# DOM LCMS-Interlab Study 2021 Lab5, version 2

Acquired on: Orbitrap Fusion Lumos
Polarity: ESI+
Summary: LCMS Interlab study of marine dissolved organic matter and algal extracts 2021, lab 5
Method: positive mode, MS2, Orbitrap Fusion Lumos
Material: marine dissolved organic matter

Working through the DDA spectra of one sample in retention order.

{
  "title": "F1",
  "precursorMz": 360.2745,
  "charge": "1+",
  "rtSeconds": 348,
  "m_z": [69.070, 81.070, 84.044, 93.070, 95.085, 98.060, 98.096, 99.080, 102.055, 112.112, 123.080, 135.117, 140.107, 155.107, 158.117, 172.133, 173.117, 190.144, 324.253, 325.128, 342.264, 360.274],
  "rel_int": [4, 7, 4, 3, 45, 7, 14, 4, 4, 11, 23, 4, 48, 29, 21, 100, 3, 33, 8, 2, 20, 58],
  "ann": ["C5H9+", "C6H9+", "", "", "C7H11+", "C5H8NO+", "C6H12N+", "C6H11O+", "C4H8NO2+", "C7H14N+", "C8H11O+", "", "C8H14NO+", "C9H15O2+", "C8H16NO2+", "C9H18NO2+", "", "C9H20NO3+", "C19H34NO3+ loss of 2 H2O", "", "C19H36NO4+ loss of H2O", "C19H38NO5+ (precursor)"]
}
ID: The ion is C19H38NO5+. Confidence 1.00.

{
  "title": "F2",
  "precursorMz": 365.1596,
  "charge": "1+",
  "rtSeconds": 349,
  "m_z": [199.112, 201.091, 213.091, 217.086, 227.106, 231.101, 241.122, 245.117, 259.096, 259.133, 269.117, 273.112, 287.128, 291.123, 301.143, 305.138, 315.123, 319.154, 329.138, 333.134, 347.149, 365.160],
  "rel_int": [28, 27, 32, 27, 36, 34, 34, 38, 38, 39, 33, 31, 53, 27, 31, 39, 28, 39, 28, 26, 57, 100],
  "ann": ["C14H15O+", "C13H13O2+", "C14H13O2+", "C13H13O3+", "C15H15O2+", "C14H15O3+", "C16H17O2+", "C15H17O3+", "C15H15O4+", "C16H19O3+", "C17H17O3+ loss of C2H8O4", "C16H17O4+ loss of C3H8O3", "C17H19O4+ loss of C2H6O3", "C16H19O5+ loss of C3H6O2", "C18H21O4+ loss of CH2O2 + H2O", "C17H21O5+ loss of C2H4O2", "C18H19O5+ loss of CH6O2", "C18H23O5+ loss of CH2O2", "C19H21O5+ loss of 2 H2O", "C18H21O6+ loss of CH4O", "C19H23O6+ loss of H2O", "C19H25O7+ (precursor)"]
}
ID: The ion is C19H25O7+. Confidence 1.00.

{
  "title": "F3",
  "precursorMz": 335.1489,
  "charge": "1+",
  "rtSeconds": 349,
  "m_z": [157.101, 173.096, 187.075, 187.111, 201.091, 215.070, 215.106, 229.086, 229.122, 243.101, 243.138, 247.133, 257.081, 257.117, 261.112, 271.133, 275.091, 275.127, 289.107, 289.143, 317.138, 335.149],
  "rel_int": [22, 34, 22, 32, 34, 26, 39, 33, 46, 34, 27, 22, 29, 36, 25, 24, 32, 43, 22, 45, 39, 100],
  "ann": ["C12H13+", "C12H13O+", "C12H11O2+", "C13H15O+", "C13H13O2+", "C13H11O3+", "C14H15O2+", "C14H13O3+", "C15H17O2+", "C15H15O3+ loss of C3H8O3", "C16H19O2+ loss of C2H4O4", "C15H19O3+ loss of C3H4O3", "C15H13O4+ loss of C3H10O2", "C16H17O3+ loss of C2H6O3", "C15H17O4+ loss of C3H6O2", "C17H19O3+ loss of CH2O2 + H2O", "C15H15O5+ loss of C3H8O", "C16H19O4+ loss of C2H4O2", "C16H17O5+ loss of C2H6O", "C17H21O4+ loss of CH2O2", "C18H21O5+ loss of H2O", "C18H23O6+ (precursor)"]
}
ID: The ion is C18H23O6+. Confidence 1.00.

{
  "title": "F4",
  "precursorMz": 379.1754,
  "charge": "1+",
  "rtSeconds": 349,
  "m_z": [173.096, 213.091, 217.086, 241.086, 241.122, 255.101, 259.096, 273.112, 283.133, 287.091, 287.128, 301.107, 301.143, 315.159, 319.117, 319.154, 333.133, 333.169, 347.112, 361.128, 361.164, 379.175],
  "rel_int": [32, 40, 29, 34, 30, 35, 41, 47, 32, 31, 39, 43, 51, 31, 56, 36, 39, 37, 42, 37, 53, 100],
  "ann": ["C12H13O+", "C14H13O2+", "C13H13O3+", "", "C16H17O2+", "", "C15H15O4+", "C16H17O4+", "C18H19O3+ loss of C2H8O4", "", "C17H19O4+ loss of C3H8O3", "C17H17O5+ loss of C3H10O2", "C18H21O4+ loss of C2H6O3", "C19H23O4+ loss of CH2O2 + H2O", "C17H19O6+ loss of C3H8O", "C18H23O5+ loss of C2H4O2", "C18H21O6+ loss of C2H6O", "C19H25O5+ loss of CH2O2", "", "", "C20H25O6+ loss of H2O", "C20H27O7+ (precursor)"]
}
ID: Ion C20H27O7+, likely [M+H]+ of C20H26O7; structure open. Confidence 0.90.

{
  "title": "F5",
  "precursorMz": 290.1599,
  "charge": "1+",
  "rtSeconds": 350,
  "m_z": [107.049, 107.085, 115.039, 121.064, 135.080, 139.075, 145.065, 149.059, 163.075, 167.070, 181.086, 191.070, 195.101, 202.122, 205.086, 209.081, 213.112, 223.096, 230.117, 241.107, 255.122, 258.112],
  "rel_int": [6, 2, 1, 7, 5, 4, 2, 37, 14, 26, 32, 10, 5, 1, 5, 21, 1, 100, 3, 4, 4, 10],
  "ann": ["C7H7O+", "", "", "C8H9O+", "C9H11O+", "C8H11O2+", "", "C9H9O2+", "C10H11O2+", "", "C10H13O3+", "C11H11O3+ loss of C2H13NO3", "C11H15O3+ loss of C2H9NO3", "", "C12H13O3+ loss of CH11NO3", "C11H13O4+ loss of C2H11NO2", "", "C12H15O4+ loss of CH9NO2", "", "", "C13H19O5+ loss of H2O + NH3", ""]
}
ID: Ion C13H24NO6+, likely [M+NH4]+ of C13H20O6; structure open. Confidence 0.99.

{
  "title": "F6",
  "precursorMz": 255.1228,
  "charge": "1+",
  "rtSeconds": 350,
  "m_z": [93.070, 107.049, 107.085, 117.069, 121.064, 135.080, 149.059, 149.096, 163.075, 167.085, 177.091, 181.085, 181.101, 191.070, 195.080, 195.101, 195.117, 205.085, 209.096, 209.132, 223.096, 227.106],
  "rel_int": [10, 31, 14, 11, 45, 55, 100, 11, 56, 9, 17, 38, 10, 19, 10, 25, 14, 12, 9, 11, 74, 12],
  "ann": ["C7H9+", "C7H7O+", "C8H11+", "C9H9+", "C8H9O+", "C9H11O+", "C9H9O2+", "C10H13O+", "C10H11O2+ loss of C3H8O3", "", "C11H13O2+ loss of C2H6O3", "C10H13O3+ loss of C3H6O2", "", "C11H11O3+ loss of C2H8O2", "", "C11H15O3+ loss of C2H4O2", "", "C12H13O3+ loss of CH6O2", "", "", "C12H15O4+ loss of CH4O", ""]
}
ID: Ion C13H19O5+, likely [M+H]+ of C13H18O5; structure open. Confidence 0.85.

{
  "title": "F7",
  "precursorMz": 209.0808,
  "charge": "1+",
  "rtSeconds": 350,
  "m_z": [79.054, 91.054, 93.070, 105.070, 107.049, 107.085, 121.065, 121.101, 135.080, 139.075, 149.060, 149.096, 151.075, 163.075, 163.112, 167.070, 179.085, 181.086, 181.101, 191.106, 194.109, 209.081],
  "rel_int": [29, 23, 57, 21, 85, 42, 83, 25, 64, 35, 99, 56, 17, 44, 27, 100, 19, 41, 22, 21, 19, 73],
  "ann": ["C6H7+", "C7H7+", "C7H9+", "C8H9+", "C7H7O+", "C8H11+", "C8H9O+ loss of C3H4O3", "C9H13+ loss of C2O4", "C9H11O+ loss of C2H2O3", "C8H11O2+ loss of C3H2O2", "C9H9O2+ loss of C2H4O2", "", "C9H11O2+ loss of C2H2O2", "C10H11O2+ loss of CH2O2", "", "C9H11O3+ loss of C2H2O", "", "C10H13O3+ loss of CO", "", "", "", "C11H13O4+ (precursor)"]
}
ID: The ion is C11H13O4+. Confidence 1.00. May be an in-source fragment of F5.

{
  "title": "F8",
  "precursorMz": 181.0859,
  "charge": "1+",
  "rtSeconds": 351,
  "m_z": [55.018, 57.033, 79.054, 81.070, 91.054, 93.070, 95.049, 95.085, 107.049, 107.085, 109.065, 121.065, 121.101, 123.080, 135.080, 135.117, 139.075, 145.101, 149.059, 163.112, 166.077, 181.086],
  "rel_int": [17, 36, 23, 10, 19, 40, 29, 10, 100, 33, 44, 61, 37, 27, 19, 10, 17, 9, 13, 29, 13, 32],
  "ann": ["C3H3O+", "C3H5O+", "C6H7+", "C6H9+", "C7H7+ loss of C3H6O3", "C7H9+ loss of C3H4O3", "C6H7O+ loss of C4H6O2", "C7H11+ loss of C3H2O3", "C7H7O+ loss of C3H6O2", "C8H11+ loss of C2H2O3", "C7H9O+ loss of C3H4O2", "C8H9O+ loss of C2H4O2", "", "C8H11O+ loss of C2H2O2", "C9H11O+ loss of CH2O2", "", "C8H11O2+ loss of C2H2O", "", "C9H9O2+ loss of CH4O", "", "", "C10H13O3+ (precursor)"]
}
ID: The ion is C10H13O3+. Confidence 1.00.

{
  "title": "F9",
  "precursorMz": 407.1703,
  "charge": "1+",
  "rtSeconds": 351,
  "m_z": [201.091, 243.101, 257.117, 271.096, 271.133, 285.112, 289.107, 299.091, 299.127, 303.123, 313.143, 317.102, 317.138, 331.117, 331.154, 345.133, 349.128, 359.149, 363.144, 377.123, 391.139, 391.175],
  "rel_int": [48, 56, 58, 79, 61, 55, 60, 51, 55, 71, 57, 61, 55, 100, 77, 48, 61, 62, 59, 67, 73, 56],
  "ann": ["C13H13O2+", "C15H15O3+", "C16H17O3+", "C16H15O4+", "C17H19O3+", "C17H17O4+", "C16H17O5+", "", "C18H19O4+", "C17H19O5+", "C19H21O4+ loss of C2H6O4", "C17H17O6+ loss of C4H10O2", "C18H21O5+ loss of C3H6O3", "C18H19O6+ loss of C3H8O2", "C19H23O5+ loss of C2H4O3", "C19H21O6+ loss of C2H6O2", "C18H21O7+ loss of C3H6O", "C20H23O6+ loss of CH4O2", "C19H23O7+ loss of C2H4O", "C19H21O8+ loss of C2H6", "C20H23O8+ loss of CH4", ""]
}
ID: Ion formula probably C21H27O8+. Confidence 0.82.

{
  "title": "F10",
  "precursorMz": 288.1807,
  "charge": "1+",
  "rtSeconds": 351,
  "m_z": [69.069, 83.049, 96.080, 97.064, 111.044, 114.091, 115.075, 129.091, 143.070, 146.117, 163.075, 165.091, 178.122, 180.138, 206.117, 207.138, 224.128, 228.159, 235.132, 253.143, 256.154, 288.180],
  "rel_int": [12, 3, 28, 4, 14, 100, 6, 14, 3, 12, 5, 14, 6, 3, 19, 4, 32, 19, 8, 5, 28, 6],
  "ann": ["C5H9+", "", "C6H10N+", "", "C6H7O2+", "C6H12NO+", "C6H11O2+", "C7H13O2+", "", "C7H16NO2+", "", "", "C11H16NO+", "", "C12H16NO2+ loss of C2H10O3", "", "C12H18NO3+ loss of C2H8O2", "C12H22NO3+ loss of C2H4O2", "C14H19O3+ loss of 2 H2O + NH3", "C14H21O4+ loss of H2O + NH3", "C13H22NO4+ loss of CH4O", "C14H26NO5+ (precursor)"]
}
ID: Ion C14H26NO5+, likely [M+H]+ of C14H25NO5; structure open. Likely class: Fatty Acyls. Confidence 0.98.
Possible structures for C14H25NO5 [M+H]+ (probability): COC(=O)CCCCCNC(=O)CCCCCC(=O)O (in silico): 10% | COC(=O)CCCCCNC(=O)CCCCC(=O)OC (in silico): 5% | other: 85%

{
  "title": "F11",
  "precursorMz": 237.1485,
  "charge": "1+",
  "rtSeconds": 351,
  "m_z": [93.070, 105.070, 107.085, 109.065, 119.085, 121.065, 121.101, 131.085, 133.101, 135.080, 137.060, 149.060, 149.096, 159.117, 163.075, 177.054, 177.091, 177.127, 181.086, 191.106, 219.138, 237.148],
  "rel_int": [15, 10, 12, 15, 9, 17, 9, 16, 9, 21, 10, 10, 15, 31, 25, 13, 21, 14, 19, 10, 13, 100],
  "ann": ["C7H9+", "C8H9+", "C8H11+", "C7H9O+", "C9H11+", "C8H9O+", "C9H13+", "C10H11+", "C10H13+", "C9H11O+", "C8H9O2+", "C9H9O2+ loss of C5H12O", "C10H13O+ loss of C4H8O2", "C12H15+ loss of C2H6O3", "C10H11O2+ loss of C4H10O", "", "C11H13O2+ loss of C3H8O", "C12H17O+ loss of C2H4O2", "C10H13O3+ loss of C4H8", "C12H15O2+ loss of C2H6O", "C14H19O2+ loss of H2O", "C14H21O3+ (precursor)"]
}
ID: The ion is C14H21O3+. Confidence 1.00.

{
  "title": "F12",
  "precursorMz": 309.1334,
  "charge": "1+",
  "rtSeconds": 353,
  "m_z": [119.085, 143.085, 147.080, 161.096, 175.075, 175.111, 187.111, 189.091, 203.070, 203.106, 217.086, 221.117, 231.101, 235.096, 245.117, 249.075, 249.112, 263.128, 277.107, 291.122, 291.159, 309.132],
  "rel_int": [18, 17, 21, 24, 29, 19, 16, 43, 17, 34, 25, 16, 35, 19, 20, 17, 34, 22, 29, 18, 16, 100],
  "ann": ["C9H11+", "C11H11+", "C10H11O+", "C11H13O+", "C11H11O2+", "C12H15O+", "C13H15O+", "C12H13O2+", "C12H11O3+", "C13H15O2+", "C13H13O3+ loss of C3H8O3", "C13H17O3+ loss of C3H4O3", "C14H15O3+ loss of C2H6O3", "C13H15O4+ loss of C3H6O2", "C15H17O3+ loss of CH2O2 + H2O", "C13H13O5+ loss of C3H8O", "C14H17O4+ loss of C2H4O2", "C15H19O4+ loss of CH2O2", "C15H17O5+ loss of CH4O", "C16H19O5+ loss of H2O", "", "C16H21O6+ (precursor)"]
}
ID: Ion C16H21O6+, likely [M+H]+ of C16H20O6; structure open. Confidence 0.85.

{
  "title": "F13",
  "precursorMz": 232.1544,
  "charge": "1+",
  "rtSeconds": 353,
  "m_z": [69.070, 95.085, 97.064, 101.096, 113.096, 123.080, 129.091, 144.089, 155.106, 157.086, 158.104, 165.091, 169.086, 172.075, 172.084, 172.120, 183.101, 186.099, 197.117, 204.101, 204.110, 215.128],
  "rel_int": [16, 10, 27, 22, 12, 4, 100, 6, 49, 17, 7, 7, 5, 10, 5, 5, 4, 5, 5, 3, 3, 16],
  "ann": ["C5H9+", "C7H11+", "C6H9O+", "C6H13O+", "C7H13O+", "", "C7H13O2+", "", "C9H15O2+ loss of C2H7NO2", "C8H13O3+ loss of C3H9NO", "", "C10H13O2+ loss of CH9NO2", "C9H13O3+ loss of C2H9NO", "", "", "", "", "", "C11H17O3+ loss of H2O + NH3", "", "", "C11H19O4+ loss of NH3"]
}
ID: The ion is C11H22NO4+. Confidence 1.00.

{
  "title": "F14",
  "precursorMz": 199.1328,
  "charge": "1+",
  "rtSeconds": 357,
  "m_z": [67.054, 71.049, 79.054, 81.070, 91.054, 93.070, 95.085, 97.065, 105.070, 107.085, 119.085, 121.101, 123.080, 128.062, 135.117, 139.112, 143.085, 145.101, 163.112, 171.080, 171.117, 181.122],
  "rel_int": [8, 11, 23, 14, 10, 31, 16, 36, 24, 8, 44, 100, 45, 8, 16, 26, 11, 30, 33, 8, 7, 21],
  "ann": ["C5H7+", "C4H7O+", "C6H7+", "C6H9+", "C7H7+", "C7H9+", "C7H11+", "C6H9O+", "C8H9+ loss of C3H10O3", "C8H11+ loss of C3H8O3", "C9H11+ loss of C2H8O3", "C9H13+ loss of C2H6O3", "C8H11O+ loss of C3H8O2", "", "C10H15+ loss of CH2O2 + H2O", "C9H15O+ loss of C2H4O2", "", "C11H13+ loss of 3 H2O", "C11H15O+ loss of 2 H2O", "", "", "C11H17O2+ loss of H2O"]
}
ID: Ion C11H19O3+, likely [M+H]+ of C11H18O3; structure open. Confidence 0.88.

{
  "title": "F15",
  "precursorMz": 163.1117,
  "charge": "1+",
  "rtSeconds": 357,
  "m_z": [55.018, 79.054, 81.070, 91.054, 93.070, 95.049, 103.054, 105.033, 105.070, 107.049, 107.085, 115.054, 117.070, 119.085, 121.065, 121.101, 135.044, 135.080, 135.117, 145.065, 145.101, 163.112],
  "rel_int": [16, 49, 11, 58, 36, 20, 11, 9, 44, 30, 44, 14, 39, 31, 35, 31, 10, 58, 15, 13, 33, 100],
  "ann": ["C3H3O+", "C6H7+ loss of C5H8O", "C6H9+ loss of C5H6O", "C7H7+ loss of C4H8O", "C7H9+ loss of C4H6O", "C6H7O+ loss of C5H8", "C8H7+ loss of C3H8O", "C7H5O+ loss of C4H10", "C8H9+ loss of C3H6O", "C7H7O+ loss of C4H8", "C8H11+ loss of C3H4O", "C9H7+ loss of C2H8O", "C9H9+ loss of C2H6O", "C9H11+ loss of C2H4O", "C8H9O+ loss of C3H6", "C9H13+ loss of C2H2O", "", "C9H11O+ loss of C2H4", "C10H15+ loss of CO", "", "C11H13+ loss of H2O", "C11H15O+ (precursor)"]
}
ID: The ion is C11H15O+. Confidence 1.00.

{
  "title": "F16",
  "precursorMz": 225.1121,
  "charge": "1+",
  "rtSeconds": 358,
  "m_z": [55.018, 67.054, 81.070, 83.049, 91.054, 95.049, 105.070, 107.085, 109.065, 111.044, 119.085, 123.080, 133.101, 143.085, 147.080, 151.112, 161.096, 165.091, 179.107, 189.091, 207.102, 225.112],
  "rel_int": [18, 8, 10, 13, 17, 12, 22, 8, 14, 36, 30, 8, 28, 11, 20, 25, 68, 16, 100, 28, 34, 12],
  "ann": ["C3H3O+", "C5H7+", "C6H9+", "C5H7O+", "C7H7+", "C6H7O+", "C8H9+", "C8H11+", "C7H9O+", "C6H7O2+", "C9H11+", "C8H11O+", "C10H13+ loss of C2H4O4", "C11H11+ loss of CH6O4", "C10H11O+ loss of C2H6O3", "C10H15O+ loss of C2H2O3", "C11H13O+ loss of CH2O2 + H2O", "C10H13O2+ loss of C2H4O2", "C11H15O2+ loss of CH2O2", "C12H13O2+ loss of 2 H2O", "C12H15O3+ loss of H2O", "C12H17O4+ (precursor)"]
}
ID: The ion is C12H17O4+. Confidence 1.00.

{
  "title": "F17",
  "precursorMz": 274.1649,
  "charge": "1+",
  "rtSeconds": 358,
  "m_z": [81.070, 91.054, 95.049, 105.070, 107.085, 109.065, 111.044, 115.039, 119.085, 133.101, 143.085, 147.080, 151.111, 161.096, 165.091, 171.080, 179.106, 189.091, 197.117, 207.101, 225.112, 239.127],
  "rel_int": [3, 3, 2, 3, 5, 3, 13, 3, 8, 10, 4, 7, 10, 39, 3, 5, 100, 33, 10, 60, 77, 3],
  "ann": ["", "", "", "", "C8H11+", "", "C6H7O2+", "", "C9H11+", "C10H13+", "", "C10H11O+", "C10H15O+", "C11H13O+", "", "C12H11O+", "C11H15O2+ loss of C2H9NO3", "C12H13O2+ loss of CH11NO3", "C11H17O3+ loss of C2H7NO2", "C12H15O3+ loss of CH9NO2", "C12H17O4+ loss of CH7NO", ""]
}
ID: The ion is C13H24NO5+. Confidence 1.00.

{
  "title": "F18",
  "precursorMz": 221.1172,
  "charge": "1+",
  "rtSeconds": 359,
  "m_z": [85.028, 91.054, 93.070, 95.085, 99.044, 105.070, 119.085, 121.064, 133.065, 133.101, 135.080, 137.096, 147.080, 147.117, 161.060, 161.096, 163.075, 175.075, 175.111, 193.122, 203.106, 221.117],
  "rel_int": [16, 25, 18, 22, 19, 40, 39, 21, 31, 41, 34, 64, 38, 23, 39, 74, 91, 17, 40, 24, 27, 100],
  "ann": ["C4H5O2+", "C7H7+", "C7H9+", "C7H11+", "C5H7O2+", "C8H9+", "C9H11+", "C8H9O+", "C9H9O+ loss of C4H8O2", "C10H13+ loss of C3H4O3", "C9H11O+ loss of C4H6O2", "C9H13O+ loss of C4H4O2", "C10H11O+ loss of C3H6O2", "C11H15+ loss of C2H2O3", "C10H9O2+ loss of C3H8O", "C11H13O+ loss of C2H4O2", "C10H11O2+ loss of C3H6O", "C11H11O2+ loss of C2H6O", "C12H15O+ loss of CH2O2", "C12H17O2+ loss of CO", "C13H15O2+ loss of H2O", "C13H17O3+ (precursor)"]
}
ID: The ion is C13H17O3+. Confidence 1.00.
Possible structures for C13H16O3 [M+H]+ (probability): CC(=O)C=CC12OC1(C)C=CC(=O)C2(C)C: 34% | other: 66%

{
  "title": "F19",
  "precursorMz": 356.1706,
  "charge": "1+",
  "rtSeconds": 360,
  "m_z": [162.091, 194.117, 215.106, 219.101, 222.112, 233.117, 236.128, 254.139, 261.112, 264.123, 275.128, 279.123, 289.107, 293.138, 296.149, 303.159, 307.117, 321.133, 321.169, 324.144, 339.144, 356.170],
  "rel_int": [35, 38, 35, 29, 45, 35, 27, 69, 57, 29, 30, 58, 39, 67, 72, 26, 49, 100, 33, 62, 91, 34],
  "ann": ["C10H12NO+", "C11H16NO2+", "C14H15O2+", "C13H15O3+", "C12H16NO3+", "C14H17O3+", "C13H18NO3+", "C13H20NO4+", "C15H17O4+ loss of C2H9NO3", "C14H18NO4+ loss of C3H8O3", "C16H19O4+ loss of CH7NO3", "C15H19O5+ loss of C2H7NO2", "C16H17O5+ loss of CH9NO2", "C16H21O5+ loss of CH5NO2", "C15H22NO5+ loss of C2H4O2", "", "C16H19O6+ loss of CH7NO", "C17H21O6+ loss of H2O + NH3", "", "C16H22NO6+ loss of CH4O", "C17H23O7+ loss of NH3", "C17H26NO7+ (precursor)"]
}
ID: The ion is C17H26NO7+. Confidence 1.00.

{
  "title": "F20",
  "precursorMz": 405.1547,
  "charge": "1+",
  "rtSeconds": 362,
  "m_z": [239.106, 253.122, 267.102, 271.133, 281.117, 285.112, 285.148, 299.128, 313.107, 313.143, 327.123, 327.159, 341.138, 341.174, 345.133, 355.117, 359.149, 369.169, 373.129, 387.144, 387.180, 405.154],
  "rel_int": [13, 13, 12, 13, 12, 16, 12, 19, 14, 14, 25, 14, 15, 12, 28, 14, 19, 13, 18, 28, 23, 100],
  "ann": ["C16H15O2+", "C17H17O2+", "C17H15O3+", "C17H19O3+", "C18H17O3+", "C17H17O4+", "C18H21O3+", "C18H19O4+", "C18H17O5+ loss of C3H8O3", "C19H21O4+ loss of C2H4O4", "C19H19O5+ loss of C2H6O3", "C20H23O4+ loss of CH2O4", "C20H21O5+ loss of CH2O2 + H2O", "", "C19H21O6+ loss of C2H4O2", "C20H19O6+ loss of CH6O2", "C20H23O6+ loss of CH2O2", "", "", "C21H23O7+ loss of H2O", "", "C21H25O8+ (precursor)"]
}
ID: The ion is C21H25O8+. Confidence 1.00.

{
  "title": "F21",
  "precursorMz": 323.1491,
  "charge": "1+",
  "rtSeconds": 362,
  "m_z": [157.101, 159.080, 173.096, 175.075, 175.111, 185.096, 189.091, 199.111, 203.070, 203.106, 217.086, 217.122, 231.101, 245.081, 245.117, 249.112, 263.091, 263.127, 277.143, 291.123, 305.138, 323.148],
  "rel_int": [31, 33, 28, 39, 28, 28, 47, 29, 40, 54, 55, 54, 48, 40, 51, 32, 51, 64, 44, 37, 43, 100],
  "ann": ["C12H13+", "C11H11O+", "C12H13O+", "C11H11O2+", "C12H15O+", "C13H13O+", "C12H13O2+", "C14H15O+", "C12H11O3+", "C13H15O2+", "C13H13O3+", "C14H17O2+", "C14H15O3+ loss of C3H8O3", "C14H13O4+ loss of C3H10O2", "C15H17O3+ loss of C2H6O3", "C14H17O4+ loss of C3H6O2", "C14H15O5+ loss of C3H8O", "C15H19O4+ loss of C2H4O2", "C16H21O4+ loss of CH2O2", "C16H19O5+ loss of CH4O", "C17H21O5+ loss of H2O", "C17H23O6+ (precursor)"]
}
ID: Ion C17H23O6+, likely [M+H]+ of C17H22O6; structure open. Confidence 0.91.

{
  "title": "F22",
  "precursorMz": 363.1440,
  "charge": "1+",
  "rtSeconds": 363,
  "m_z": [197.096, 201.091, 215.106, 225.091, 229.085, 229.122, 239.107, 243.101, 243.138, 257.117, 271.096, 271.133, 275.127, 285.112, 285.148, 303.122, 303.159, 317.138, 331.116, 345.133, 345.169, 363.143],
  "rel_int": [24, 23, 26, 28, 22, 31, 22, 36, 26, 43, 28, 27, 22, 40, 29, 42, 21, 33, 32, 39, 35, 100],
  "ann": ["C14H13O+", "C13H13O2+", "C14H15O2+", "C15H13O2+", "C14H13O3+", "C15H17O2+", "C16H15O2+", "C15H15O3+", "C16H19O2+", "C16H17O3+", "C16H15O4+ loss of C3H8O3", "C17H19O3+ loss of C2H4O4", "C16H19O4+ loss of C3H4O3", "C17H17O4+ loss of C2H6O3", "C18H21O3+ loss of CH2O4", "C17H19O5+ loss of C2H4O2", "", "C18H21O5+ loss of CH2O2", "C18H19O6+ loss of CH4O", "C19H21O6+ loss of H2O", "", "C19H23O7+ (precursor)"]
}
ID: The ion is C19H23O7+. Confidence 1.00.

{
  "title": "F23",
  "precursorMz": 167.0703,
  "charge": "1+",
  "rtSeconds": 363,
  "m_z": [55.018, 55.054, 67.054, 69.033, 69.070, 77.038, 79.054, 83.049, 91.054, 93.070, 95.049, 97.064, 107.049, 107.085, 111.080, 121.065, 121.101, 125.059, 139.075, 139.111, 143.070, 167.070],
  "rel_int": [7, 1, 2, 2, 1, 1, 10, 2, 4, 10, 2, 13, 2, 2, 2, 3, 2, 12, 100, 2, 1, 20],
  "ann": ["C3H3O+", "", "", "", "", "", "C6H7+ loss of C3H4O3", "", "C7H7+ loss of C2H4O3", "C7H9+ loss of C2H2O3", "", "C6H9O+ loss of C3H2O2", "", "", "", "", "", "C7H9O2+ loss of C2H2O", "C8H11O2+ loss of CO", "", "", "C9H11O3+ (precursor)"]
}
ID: The ion is C9H11O3+. Confidence 1.00.

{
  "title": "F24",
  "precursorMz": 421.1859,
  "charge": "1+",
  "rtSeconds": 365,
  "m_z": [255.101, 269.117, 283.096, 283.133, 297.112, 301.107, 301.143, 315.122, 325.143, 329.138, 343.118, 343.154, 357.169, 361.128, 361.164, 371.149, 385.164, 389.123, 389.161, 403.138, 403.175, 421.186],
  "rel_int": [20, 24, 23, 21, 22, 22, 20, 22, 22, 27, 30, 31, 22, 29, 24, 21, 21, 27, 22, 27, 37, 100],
  "ann": ["C16H15O3+", "C17H17O3+", "", "C18H19O3+", "", "C17H17O5+", "C18H21O4+", "C18H19O5+", "C20H21O4+ loss of C2H8O4", "C19H21O5+ loss of C3H8O3", "C19H19O6+ loss of C3H10O2", "C20H23O5+ loss of C2H6O3", "C21H25O5+ loss of CH2O2 + H2O", "C19H21O7+ loss of C3H8O", "C20H25O6+ loss of C2H4O2", "C21H23O6+ loss of CH6O2", "C22H25O6+ loss of 2 H2O", "", "", "", "C22H27O7+ loss of H2O", "C22H29O8+ (precursor)"]
}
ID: The ion is C22H29O8+. Confidence 0.99.

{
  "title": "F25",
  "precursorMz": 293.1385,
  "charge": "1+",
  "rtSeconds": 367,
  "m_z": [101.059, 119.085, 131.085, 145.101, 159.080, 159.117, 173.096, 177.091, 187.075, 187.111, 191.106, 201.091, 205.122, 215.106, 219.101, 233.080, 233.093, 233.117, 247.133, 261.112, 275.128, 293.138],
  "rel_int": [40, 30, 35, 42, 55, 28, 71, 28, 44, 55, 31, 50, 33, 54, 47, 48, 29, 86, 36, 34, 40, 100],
  "ann": ["C5H9O2+", "C9H11+", "C10H11+", "C11H13+", "C11H11O+", "C12H15+", "C12H13O+", "C11H13O2+", "C12H11O2+", "C13H15O+", "C12H15O2+", "C13H13O2+ loss of C3H8O3", "C13H17O2+ loss of C3H4O3", "C14H15O2+ loss of C2H6O3", "C13H15O3+ loss of C3H6O2", "C13H13O4+ loss of C3H8O", "", "C14H17O3+ loss of C2H4O2", "C15H19O3+ loss of CH2O2", "C15H17O4+ loss of CH4O", "C16H19O4+ loss of H2O", "C16H21O5+ (precursor)"]
}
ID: The ion is C16H21O5+. Confidence 1.00.
